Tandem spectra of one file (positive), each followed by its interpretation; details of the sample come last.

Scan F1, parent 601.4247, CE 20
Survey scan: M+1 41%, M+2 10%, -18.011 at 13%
mass=221.155;height=100 (C14H21O2+)
mass=165.092;height=62 (C10H13O2+)
mass=145.101;height=47 (C11H13+)
mass=157.103;height=42
mass=171.118;height=36 (C13H15+)
mass=121.102;height=36
mass=133.102;height=36 (C10H13+)
mass=159.118;height=35 (C12H15+)
mass=119.086;height=33 (C9H11+)
mass=107.086;height=32 (C8H11+)
mass=147.117;height=30 (C11H15+)
mass=197.134;height=29 (C15H17+)
mass=203.148;height=27
mass=183.119;height=25
mass=211.149;height=24 (C16H19+)
mass=131.087;height=23 (C10H11+)
mass=105.070;height=23 (C8H9+)
mass=143.088;height=22
mass=173.133;height=22 (C13H17+)
mass=185.133;height=20 (C14H17+)
mass=169.103;height=20
mass=137.099;height=19
mass=109.102;height=19 (C8H13+)
mass=235.154;height=19
mass=135.117;height=16
mass=195.117;height=16 (C15H15+)
mass=215.146;height=16
mass=209.134;height=16 (C16H17+)
mass=123.081;height=15 (C8H11O+)
mass=223.149;height=15 (C17H19+)
mass=163.112;height=14 (C11H15O+)
mass=175.112;height=14 (C12H15O+)
mass=181.121;height=13
mass=182.108;height=13
mass=187.148;height=12 (C14H19+)
mass=583.419;height=12 (C40H55O3+ loss of H2O)
ID: Composition C40H57O4+; not identified further. RT 2.7 min.

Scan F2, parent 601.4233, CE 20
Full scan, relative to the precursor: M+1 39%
mass=221.154;height=100 (C14H21O2+)
mass=165.091;height=52 (C10H13O2+)
mass=601.420;height=26 (precursor)
mass=159.117;height=23 (C12H15+)
mass=157.102;height=20 (C12H13+)
mass=203.144;height=19 (C14H19O+)
mass=119.086;height=17 (C9H11+)
mass=171.118;height=17 (C13H15+)
mass=107.086;height=17 (C8H11+)
mass=145.099;height=16
mass=133.102;height=16 (C10H13+)
mass=222.157;height=15
mass=145.107;height=13
mass=185.135;height=13
mass=147.081;height=12 (C10H11O+)
mass=149.097;height=11 (C10H13O+)
mass=197.134;height=11 (C15H17+)
mass=183.120;height=10
mass=209.132;height=10
mass=169.100;height=10
mass=163.113;height=9 (C11H15O+)
mass=167.079;height=9
mass=352.218;height=9
mass=147.118;height=8 (C11H15+)
mass=173.135;height=8
mass=353.220;height=8
mass=143.084;height=8
mass=181.107;height=8
mass=211.147;height=8
mass=123.082;height=8
mass=135.118;height=7
mass=159.126;height=7
mass=195.121;height=7
mass=105.072;height=7
mass=520.351;height=7
mass=352.243;height=7
ID: Composition C40H57O4+; not identified further. Class: Prenol lipids. RT 3.1 min.

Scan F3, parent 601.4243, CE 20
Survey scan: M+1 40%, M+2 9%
mass=221.153;height=100 (C14H21O2+)
mass=145.102;height=49 (C11H13+)
mass=159.118;height=42
mass=119.087;height=41
mass=133.102;height=40 (C10H13+)
mass=165.092;height=39 (C10H13O2+)
mass=171.117;height=35 (C13H15+)
mass=107.086;height=32 (C8H11+)
mass=121.103;height=31
mass=197.132;height=30 (C15H17+)
mass=157.101;height=30 (C12H13+)
mass=203.140;height=30
mass=183.118;height=24 (C14H15+)
mass=209.132;height=21 (C16H17+)
mass=131.087;height=21
mass=147.118;height=21 (C11H15+)
mass=601.420;height=21
mass=105.071;height=21 (C8H9+)
mass=185.136;height=20
mass=173.133;height=17 (C13H17+)
mass=195.114;height=17
mass=211.150;height=16
mass=143.087;height=16 (C11H11+)
mass=155.108;height=16 (C9H15O2+)
mass=169.102;height=16 (C13H13+)
mass=135.119;height=14
mass=222.153;height=13
mass=109.105;height=13
mass=151.073;height=12
mass=123.082;height=12 (C8H11O+)
mass=583.416;height=12 (C40H55O3+ loss of H2O)
mass=199.149;height=11 (C15H19+)
mass=160.115;height=11
mass=491.360;height=11
mass=235.148;height=11 (C18H19+)
mass=147.083;height=10
ID: Composition C40H57O4+; not identified further. Class: Prenol lipids. RT 2.7 min.

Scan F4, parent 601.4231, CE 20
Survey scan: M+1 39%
mass=221.154;height=100 (C14H21O2+)
mass=165.092;height=46 (C10H13O2+)
mass=203.144;height=23 (C14H19O+)
mass=145.102;height=18 (C11H13+)
mass=222.158;height=16
mass=119.086;height=13 (C9H11+)
mass=121.102;height=13
mass=147.081;height=12 (C10H11O+)
mass=159.118;height=11 (C12H15+)
mass=107.085;height=11 (C8H11+)
mass=601.430;height=10 (precursor)
mass=185.133;height=8 (C14H17+)
mass=157.101;height=8 (C12H13+)
mass=131.085;height=8 (C10H11+)
mass=133.102;height=8 (C10H13+)
mass=143.079;height=7
mass=491.358;height=7
mass=583.421;height=7
mass=175.149;height=6 (C13H19+)
mass=123.075;height=6
mass=197.133;height=6 (C15H17+)
mass=173.133;height=6 (C13H17+)
mass=183.117;height=6 (C14H15+)
mass=287.198;height=6
mass=520.365;height=6
mass=584.410;height=6
mass=151.075;height=6 (C9H11O2+)
mass=163.114;height=5
mass=109.100;height=5
mass=521.357;height=5
mass=223.152;height=5
mass=166.095;height=5
mass=147.119;height=5
mass=183.101;height=4 (C10H15O3+)
mass=195.120;height=4
mass=352.245;height=4
ID: Composition C40H57O4+; not identified further. Class: Prenol lipids. RT 2.9 min.

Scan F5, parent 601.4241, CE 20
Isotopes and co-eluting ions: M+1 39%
mass=221.155;height=100 (C14H21O2+)
mass=165.091;height=50 (C10H13O2+)
mass=203.143;height=20 (C14H19O+)
mass=119.086;height=19 (C9H11+)
mass=105.071;height=19 (C8H9+)
mass=157.104;height=17
mass=145.102;height=17 (C11H13+)
mass=159.117;height=15 (C12H15+)
mass=147.081;height=15 (C10H11O+)
mass=121.101;height=14
mass=197.135;height=14
mass=222.158;height=13
mass=133.102;height=13 (C10H13+)
mass=107.087;height=12 (C8H11+)
mass=601.421;height=12 (precursor)
mass=185.134;height=11 (C14H17+)
mass=173.129;height=11
mass=151.076;height=10 (C9H11O2+)
mass=131.085;height=10
mass=181.123;height=10 (C11H17O2+)
mass=521.360;height=10
mass=352.237;height=10
mass=183.119;height=9
mass=163.111;height=9
mass=287.193;height=9
mass=147.115;height=8
mass=143.087;height=8
mass=171.124;height=8
mass=109.101;height=7 (C8H13+)
mass=169.103;height=7
mass=209.132;height=7
mass=135.080;height=7 (C9H11O+)
mass=223.151;height=6
mass=135.116;height=6
mass=225.168;height=6
mass=195.114;height=6
ID: Composition C40H57O4+; not identified further. Class: Prenol lipids. RT 2.8 min.

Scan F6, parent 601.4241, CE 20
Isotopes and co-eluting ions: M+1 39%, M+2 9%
mass=221.155;height=100 (C14H21O2+)
mass=145.102;height=49 (C11H13+)
mass=157.102;height=44 (C12H13+)
mass=133.103;height=44
mass=159.117;height=42 (C12H15+)
mass=165.091;height=37 (C10H13O2+)
mass=119.087;height=37 (C9H11+)
mass=121.102;height=34
mass=197.134;height=34
mass=107.086;height=33 (C8H11+)
mass=171.118;height=30 (C13H15+)
mass=105.072;height=24
mass=203.145;height=23
mass=211.147;height=23
mass=173.133;height=22 (C13H17+)
mass=601.427;height=22 (precursor)
mass=169.103;height=22 (C13H13+)
mass=147.117;height=21 (C11H15+)
mass=185.131;height=21
mass=209.134;height=20 (C16H17+)
mass=135.117;height=20
mass=109.103;height=19 (C8H13+)
mass=155.107;height=18 (C9H15O2+)
mass=183.117;height=18 (C14H15+)
mass=143.088;height=17
mass=195.118;height=17 (C15H15+)
mass=199.149;height=16 (C15H19+)
mass=137.098;height=16 (C9H13O+)
mass=223.151;height=15
mass=583.411;height=15
mass=131.085;height=14
mass=163.112;height=13 (C11H15O+)
mass=161.134;height=12
mass=207.118;height=11 (C16H15+)
mass=222.151;height=11
mass=181.120;height=11
ID: Composition C40H57O4+; not identified further. Class: Prenol lipids. RT 2.7 min.

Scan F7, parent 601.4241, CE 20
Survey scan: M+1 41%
mass=221.154;height=100 (C14H21O2+)
mass=165.091;height=40 (C10H13O2+)
mass=203.145;height=17 (C14H19O+)
mass=119.088;height=15
mass=222.157;height=13
mass=601.417;height=12
mass=145.101;height=12 (C11H13+)
mass=159.118;height=11 (C12H15+)
mass=133.101;height=10 (C10H13+)
mass=583.410;height=10
mass=491.361;height=10
mass=147.081;height=10 (C10H11O+)
mass=183.118;height=9 (C14H15+)
mass=171.112;height=8
mass=157.101;height=8 (C12H13+)
mass=163.111;height=8 (C11H15O+)
mass=105.070;height=7 (C8H9+)
mass=107.087;height=7 (C8H11+)
mass=151.077;height=7 (C9H11O2+)
mass=137.097;height=7 (C9H13O+)
mass=121.102;height=6
mass=143.086;height=6 (C11H11+)
mass=161.133;height=6 (C12H17+)
mass=211.146;height=6
mass=131.088;height=6
mass=185.133;height=5 (C14H17+)
mass=149.095;height=5
mass=181.125;height=5
mass=171.120;height=5
mass=169.105;height=5
mass=123.082;height=5 (C8H11O+)
mass=197.133;height=5 (C15H17+)
mass=287.197;height=5
mass=173.134;height=5
mass=147.118;height=5 (C11H15+)
mass=195.117;height=4 (C15H15+)
ID: Composition C40H57O4+; not identified further. Class: Prenol lipids. RT 2.9 min.

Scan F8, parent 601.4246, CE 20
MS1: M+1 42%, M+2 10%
mass=221.154;height=100 (C14H21O2+)
mass=145.102;height=83 (C11H13+)
mass=133.103;height=47
mass=159.119;height=46
mass=157.103;height=44
mass=121.102;height=42
mass=119.086;height=42 (C9H11+)
mass=107.087;height=41 (C8H11+)
mass=171.116;height=41
mass=165.093;height=39
mass=147.117;height=34 (C11H15+)
mass=197.134;height=31 (C15H17+)
mass=203.144;height=29 (C14H19O+)
mass=109.102;height=24 (C8H13+)
mass=209.131;height=23
mass=601.425;height=23 (precursor)
mass=583.409;height=22
mass=222.151;height=21
mass=185.133;height=20 (C14H17+)
mass=195.115;height=20
mass=173.133;height=20 (C13H17+)
mass=135.117;height=20
mass=183.118;height=19 (C14H15+)
mass=163.111;height=19
mass=143.088;height=19
mass=131.087;height=19 (C10H11+)
mass=105.070;height=19 (C8H9+)
mass=225.164;height=14 (C17H21+)
mass=147.081;height=14 (C10H11O+)
mass=223.144;height=13
mass=169.098;height=13
mass=181.127;height=12
mass=215.139;height=12
mass=210.140;height=12 (C16H18+•)
mass=211.148;height=12 (C16H19+)
mass=491.344;height=12
ID: Composition C40H57O4+; not identified further. Class: Prenol lipids. RT 2.8 min.

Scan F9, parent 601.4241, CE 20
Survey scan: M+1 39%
mass=221.154;height=100 (C14H21O2+)
mass=165.092;height=47 (C10H13O2+)
mass=203.143;height=17 (C14H19O+)
mass=601.427;height=17 (precursor)
mass=145.102;height=15 (C11H13+)
mass=222.157;height=11
mass=121.101;height=10
mass=159.117;height=10 (C12H15+)
mass=119.087;height=9 (C9H11+)
mass=133.102;height=9 (C10H13+)
mass=147.086;height=8
mass=157.101;height=8 (C12H13+)
mass=583.410;height=8
mass=173.134;height=7 (C13H17+)
mass=520.356;height=7
mass=137.098;height=7 (C9H13O+)
mass=107.087;height=7
mass=197.128;height=7
mass=151.077;height=7 (C9H11O2+)
mass=352.244;height=7
mass=169.102;height=6 (C13H13+)
mass=209.132;height=6 (C16H17+)
mass=119.080;height=6
mass=147.116;height=6
mass=161.133;height=6 (C12H17+)
mass=163.111;height=6
mass=166.095;height=6
mass=131.086;height=6 (C10H11+)
mass=183.118;height=6 (C14H15+)
mass=105.069;height=6 (C8H9+)
mass=287.199;height=5
mass=135.120;height=5
mass=171.113;height=5
mass=171.124;height=5
mass=175.111;height=5 (C12H15O+)
mass=109.100;height=4
ID: Composition C40H57O4+; not identified further. Class: Prenol lipids. RT 2.8 min.

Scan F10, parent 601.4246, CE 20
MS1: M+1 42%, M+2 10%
mass=221.153;height=100 (C14H21O2+)
mass=159.118;height=66 (C12H15+)
mass=145.102;height=55 (C11H13+)
mass=165.091;height=51 (C10H13O2+)
mass=119.086;height=41 (C9H11+)
mass=157.102;height=41 (C12H13+)
mass=171.117;height=38 (C13H15+)
mass=133.102;height=37 (C10H13+)
mass=121.102;height=32
mass=197.133;height=31 (C15H17+)
mass=107.087;height=31
mass=173.133;height=29 (C13H17+)
mass=185.134;height=26 (C14H17+)
mass=105.071;height=24 (C8H9+)
mass=183.121;height=23
mass=601.423;height=23 (precursor)
mass=131.087;height=22 (C10H11+)
mass=209.135;height=20
mass=203.144;height=19 (C14H19O+)
mass=211.150;height=19 (C16H19+)
mass=147.118;height=18 (C11H15+)
mass=222.158;height=18
mass=169.104;height=17
mass=137.097;height=17 (C9H13O+)
mass=189.128;height=16 (C13H17O+)
mass=155.106;height=15
mass=135.120;height=15
mass=143.087;height=15
mass=133.110;height=14
mass=223.152;height=14
mass=175.152;height=14
mass=123.084;height=14
mass=215.144;height=14 (C15H19O+)
mass=247.149;height=13
mass=175.113;height=13 (C12H15O+)
mass=161.097;height=13 (C11H13O+)
ID: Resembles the [M+H]+ spectrum of Antheraxanthin (CC(C=CC=C(C)C=CC1=C(C)CC(O)CC1(C)C)=CC=CC=C(C)C=CC=C(C)C=CC12OC1(C)CC(O)CC2(C)C, m/z 585.4302); the precursor differs by +O. Likely C40H56O4, observed as [M+H]+. The scaffold is a hypothesis. RT 2.8 min.

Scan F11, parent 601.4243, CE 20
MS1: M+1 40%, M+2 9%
mass=221.154;height=100 (C14H21O2+)
mass=157.103;height=46 (C12H13+)
mass=145.101;height=45 (C11H13+)
mass=159.116;height=44 (C12H15+)
mass=119.087;height=37 (C9H11+)
mass=165.092;height=36 (C10H13O2+)
mass=171.119;height=35
mass=133.103;height=32
mass=121.102;height=30
mass=197.133;height=25 (C15H17+)
mass=203.142;height=25
mass=107.086;height=23 (C8H11+)
mass=105.071;height=23
mass=173.134;height=20
mass=183.117;height=19 (C14H15+)
mass=185.134;height=18 (C14H17+)
mass=143.088;height=18
mass=169.103;height=17 (C13H13+)
mass=155.107;height=16 (C9H15O2+)
mass=209.134;height=16 (C16H17+)
mass=147.117;height=16 (C11H15+)
mass=147.082;height=15 (C10H11O+)
mass=199.150;height=15 (C15H19+)
mass=175.114;height=15
mass=109.102;height=15 (C8H13+)
mass=135.117;height=15
mass=181.124;height=14 (C11H17O2+)
mass=195.115;height=14
mass=131.085;height=13 (C10H11+)
mass=491.352;height=13 (C33H47O3+)
mass=211.149;height=12 (C16H19+)
mass=223.149;height=12 (C17H19+)
mass=137.098;height=12
mass=135.081;height=12 (C9H11O+)
mass=187.149;height=11 (C14H19+)
mass=123.082;height=11 (C8H11O+)
ID: Composition C40H57O4+; not identified further. Class: Prenol lipids. RT 2.7 min.

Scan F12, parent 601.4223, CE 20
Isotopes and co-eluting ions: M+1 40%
mass=221.154;height=100 (C14H21O2+)
mass=145.101;height=64 (C11H13+)
mass=171.118;height=39 (C13H15+)
mass=203.143;height=38 (C14H19O+)
mass=159.117;height=36 (C12H15+)
mass=119.086;height=34 (C9H11+)
mass=107.086;height=32 (C8H11+)
mass=121.102;height=32
mass=165.093;height=32
mass=263.176;height=29
mass=157.104;height=29
mass=183.114;height=27
mass=133.100;height=25
mass=187.152;height=24
mass=143.086;height=22 (C11H11+)
mass=105.071;height=21 (C8H9+)
mass=131.083;height=20
mass=185.132;height=19 (C14H17+)
mass=199.150;height=19 (C15H19+)
mass=222.161;height=19 (C14H22O2+•)
mass=195.121;height=19
mass=215.139;height=18
mass=137.098;height=18
mass=175.150;height=17
mass=229.174;height=17
mass=147.115;height=16
mass=209.135;height=16
mass=184.126;height=14 (C14H16+•)
mass=169.104;height=14
mass=197.132;height=14 (C15H17+)
mass=247.170;height=14 (C16H23O2+)
mass=210.140;height=13 (C16H18+•)
mass=221.130;height=13
mass=147.081;height=13 (C10H11O+)
mass=181.118;height=13
mass=123.084;height=13
ID: Composition C40H57O4+; not identified further. Class: Prenol lipids. RT 3.1 min.

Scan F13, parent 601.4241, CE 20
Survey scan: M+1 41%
mass=221.153;height=100 (C14H21O2+)
mass=165.093;height=47 (C10H13O2+)
mass=203.141;height=19
mass=145.102;height=18 (C11H13+)
mass=159.119;height=17
mass=601.428;height=16 (precursor)
mass=222.157;height=16
mass=133.101;height=15 (C10H13+)
mass=157.102;height=13 (C12H13+)
mass=119.086;height=12 (C9H11+)
mass=171.118;height=10 (C13H15+)
mass=166.094;height=10
mass=223.150;height=10 (C17H19+)
mass=107.085;height=9 (C8H11+)
mass=121.100;height=8
mass=147.119;height=8
mass=147.081;height=8 (C10H11O+)
mass=151.077;height=7 (C9H11O2+)
mass=583.414;height=7 (C40H55O3+ loss of H2O)
mass=143.085;height=7 (C11H11+)
mass=211.151;height=7
mass=131.085;height=7 (C10H11+)
mass=181.125;height=6
mass=173.133;height=6 (C13H17+)
mass=197.131;height=6
mass=175.109;height=6
mass=105.072;height=6
mass=123.080;height=6 (C8H11O+)
mass=520.354;height=6
mass=521.359;height=5
mass=121.108;height=5
mass=185.132;height=5 (C14H17+)
mass=209.137;height=5
mass=207.137;height=5
mass=137.095;height=4
mass=352.240;height=4
ID: Composition C40H57O4+; not identified further. Class: Prenol lipids. RT 2.9 min.

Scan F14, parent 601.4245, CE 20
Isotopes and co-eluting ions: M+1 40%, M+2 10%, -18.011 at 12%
mass=221.153;height=100 (C14H21O2+)
mass=165.091;height=41 (C10H13O2+)
mass=157.099;height=31
mass=159.119;height=29
mass=119.087;height=26 (C9H11+)
mass=145.101;height=24 (C11H13+)
mass=203.143;height=22 (C14H19O+)
mass=171.119;height=21
mass=601.417;height=21
mass=121.102;height=21
mass=195.117;height=20 (C15H15+)
mass=107.089;height=18
mass=197.137;height=18
mass=183.121;height=16
mass=147.083;height=15
mass=175.150;height=15 (C13H19+)
mass=211.148;height=15 (C16H19+)
mass=133.098;height=15
mass=185.131;height=15
mass=222.157;height=14
mass=133.105;height=14
mass=123.084;height=13
mass=583.411;height=13
mass=235.143;height=13
mass=131.085;height=12 (C10H11+)
mass=105.072;height=12
mass=157.107;height=11
mass=187.144;height=11
mass=181.126;height=11
mass=215.142;height=11 (C15H19O+)
mass=223.151;height=11
mass=208.124;height=10 (C16H16+•)
mass=121.095;height=10
mass=151.030;height=10
mass=173.131;height=10
mass=262.171;height=9
ID: Composition C40H57O4+; not identified further. Class: Prenol lipids. RT 2.8 min.

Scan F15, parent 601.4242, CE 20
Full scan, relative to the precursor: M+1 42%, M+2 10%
mass=221.154;height=100 (C14H21O2+)
mass=165.093;height=43
mass=601.419;height=22
mass=203.142;height=21
mass=159.117;height=15 (C12H15+)
mass=222.159;height=14
mass=171.118;height=14 (C13H15+)
mass=147.082;height=13 (C10H11O+)
mass=151.076;height=12 (C9H11O2+)
mass=133.101;height=12 (C10H13+)
mass=145.101;height=11 (C11H13+)
mass=157.099;height=11
mass=119.085;height=11 (C9H11+)
mass=121.100;height=10
mass=143.087;height=9
mass=107.086;height=8 (C8H11+)
mass=287.199;height=7
mass=191.147;height=7
mass=207.132;height=7
mass=283.216;height=7
mass=183.116;height=6 (C14H15+)
mass=197.133;height=6 (C15H17+)
mass=199.146;height=6
mass=223.158;height=6
mass=520.364;height=6
mass=105.069;height=6 (C8H9+)
mass=131.084;height=6
mass=392.235;height=6
mass=169.099;height=6
mass=221.126;height=5
mass=185.136;height=5
mass=109.101;height=5 (C8H13+)
mass=163.111;height=5
mass=300.207;height=5
mass=181.126;height=5
mass=195.118;height=5 (C15H15+)
ID: Composition C40H57O4+; not identified further. RT 2.9 min.

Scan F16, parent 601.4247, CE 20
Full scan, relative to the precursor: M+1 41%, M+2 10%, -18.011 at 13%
mass=221.154;height=100 (C14H21O2+)
mass=145.101;height=46 (C11H13+)
mass=165.092;height=44 (C10H13O2+)
mass=157.102;height=41 (C12H13+)
mass=133.102;height=37 (C10H13+)
mass=119.087;height=36
mass=107.087;height=35 (C8H11+)
mass=121.103;height=35
mass=147.118;height=30 (C11H15+)
mass=159.117;height=29 (C12H15+)
mass=183.117;height=25 (C14H15+)
mass=197.133;height=24 (C15H17+)
mass=173.132;height=23 (C13H17+)
mass=203.144;height=21 (C14H19O+)
mass=185.133;height=20 (C14H17+)
mass=109.101;height=20 (C8H13+)
mass=171.121;height=20
mass=171.113;height=20
mass=105.071;height=19 (C8H9+)
mass=601.424;height=18 (precursor)
mass=131.088;height=18
mass=143.087;height=18 (C11H11+)
mass=209.134;height=18 (C16H17+)
mass=223.149;height=17 (C17H19+)
mass=195.119;height=16
mass=211.150;height=15 (C16H19+)
mass=169.102;height=15 (C13H13+)
mass=137.096;height=15 (C9H13O+)
mass=222.159;height=15
mass=175.115;height=14
mass=123.081;height=14 (C8H11O+)
mass=199.149;height=14 (C15H19+)
mass=146.102;height=13
mass=135.118;height=12
mass=235.152;height=12
mass=187.147;height=12
ID: Composition C40H57O4+; not identified further. Class: Prenol lipids. RT 2.7 min.

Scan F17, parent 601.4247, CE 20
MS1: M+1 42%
mass=221.154;height=100 (C14H21O2+)
mass=165.092;height=39 (C10H13O2+)
mass=147.080;height=18 (C10H11O+)
mass=159.116;height=18 (C12H15+)
mass=145.102;height=14 (C11H13+)
mass=157.102;height=14 (C12H13+)
mass=171.117;height=14 (C13H15+)
mass=203.143;height=14 (C14H19O+)
mass=521.353;height=13
mass=222.160;height=12
mass=352.243;height=11
mass=133.102;height=10 (C10H13+)
mass=209.133;height=9 (C16H17+)
mass=105.072;height=8
mass=107.086;height=8 (C8H11+)
mass=119.086;height=8 (C9H11+)
mass=121.103;height=8
mass=185.135;height=7
mass=135.117;height=6
mass=197.132;height=6 (C15H17+)
mass=520.347;height=6
mass=583.401;height=6
mass=211.148;height=5 (C16H19+)
mass=149.099;height=5
mass=223.151;height=5
mass=181.124;height=5 (C11H17O2+)
mass=491.354;height=5 (C33H47O3+)
mass=109.101;height=5 (C8H13+)
mass=163.112;height=5 (C11H15O+)
mass=139.101;height=5
mass=151.080;height=5
mass=166.096;height=5
mass=131.085;height=5
mass=365.240;height=4
mass=195.115;height=4
mass=143.088;height=4
ID: Composition C40H57O4+; not identified further. Class: Prenol lipids. RT 2.8 min.

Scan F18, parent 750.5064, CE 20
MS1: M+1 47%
mass=184.074;height=100 (C5H15NO4P+)
mass=750.507;height=18 (precursor)
mass=185.076;height=5
ID: Ion C42H73NO8P+, likely [M+H]+ of C42H72NO8P; structure open. Class: Glycerophospholipids. RT 3.3 min.

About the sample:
Listed for the study as a whole: Arabidopsis thaliana, Oryza sativa, Solanum melongena, blank sample
Acquired on: Waters XEVO-G2QTOF
Data set: A lipidome atlas in MS-DIAL 4 (Plants study)
